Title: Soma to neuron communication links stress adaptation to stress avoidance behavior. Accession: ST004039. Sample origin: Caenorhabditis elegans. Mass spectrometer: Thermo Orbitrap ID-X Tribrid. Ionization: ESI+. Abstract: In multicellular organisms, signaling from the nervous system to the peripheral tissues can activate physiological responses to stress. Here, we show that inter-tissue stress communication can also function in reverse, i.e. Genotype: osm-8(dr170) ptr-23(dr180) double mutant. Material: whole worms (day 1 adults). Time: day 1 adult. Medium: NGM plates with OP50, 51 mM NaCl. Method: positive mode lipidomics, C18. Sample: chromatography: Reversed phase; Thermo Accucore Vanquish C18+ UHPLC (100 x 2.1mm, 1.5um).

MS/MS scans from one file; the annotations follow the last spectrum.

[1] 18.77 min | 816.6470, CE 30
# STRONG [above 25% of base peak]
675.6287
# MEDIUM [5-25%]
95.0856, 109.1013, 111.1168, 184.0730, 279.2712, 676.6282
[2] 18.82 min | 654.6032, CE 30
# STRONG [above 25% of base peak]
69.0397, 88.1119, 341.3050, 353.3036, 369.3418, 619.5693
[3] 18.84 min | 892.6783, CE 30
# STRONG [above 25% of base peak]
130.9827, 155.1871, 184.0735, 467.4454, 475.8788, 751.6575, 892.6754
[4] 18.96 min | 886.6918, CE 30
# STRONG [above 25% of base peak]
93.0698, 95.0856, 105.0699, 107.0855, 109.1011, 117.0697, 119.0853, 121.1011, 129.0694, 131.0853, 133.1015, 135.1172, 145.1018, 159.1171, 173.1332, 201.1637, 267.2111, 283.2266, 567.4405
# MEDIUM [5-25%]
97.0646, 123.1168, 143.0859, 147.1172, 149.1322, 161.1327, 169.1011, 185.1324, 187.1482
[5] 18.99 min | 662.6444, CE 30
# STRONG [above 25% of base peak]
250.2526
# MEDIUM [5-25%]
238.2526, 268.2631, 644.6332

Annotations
1 (816.6470): Ion formula C46H91NO8P+; adduct and structure open. Class: Glycerophospholipids.
Annotated peaks: 675.6287 C44H83O4+ | 184.0730 C5H15NO4P+ | 111.1168 C8H15+ | 109.1013 C8H13+ | 95.0856 C7H11+
2 (654.6032): Ion formula C40H80NO5+; adduct and structure open. Class: Glycerolipids.
Annotated peaks: 353.3036 C22H41O3+ | 341.3050 C21H41O3+
3 (892.6783): Ion formula C52H95NO8P+; adduct and structure open.
Annotated peaks: 892.6754 precursor | 751.6575 C50H87O4+ | 467.4454 C30H59O3+ | 184.0735 C5H15NO4P+
4 (886.6918): Best ion formula, uncertain: C57H92NO6+.
Annotated peaks: 567.4405 C37H59O4+ | 283.2266 C17H31O3+ | 267.2111 C20H27+ | 201.1637 C15H21+ | 187.1482 C14H19+ | 185.1324 C14H17+ | 169.1011 C13H13+ | 161.1327 C12H17+ | 159.1171 C12H15+ | 149.1322 C11H17+ | 147.1172 C11H15+ | 145.1018 C11H13+ | 143.0859 C11H11+ | 135.1172 C10H15+ | 133.1015 C10H13+ | 131.0853 C10H11+ | 129.0694 C10H9+ | 123.1168 C9H15+ | 121.1011 C9H13+ | 119.0853 C9H11+ | 117.0697 C9H9+ | 109.1011 C8H13+ | 107.0855 C8H11+ | 105.0699 C8H9+ | 97.0646 C6H9O+ | 95.0856 C7H11+ | 93.0698 C7H9+
5 (662.6444): Ion formula C43H84NO3+; adduct and structure open. Class: Sphingolipids.
Annotated peaks: 644.6332 C43H82NO2+ (H2O lost) | 268.2631 C17H34NO+ | 250.2526 C17H32N+ | 238.2526 C16H32N+
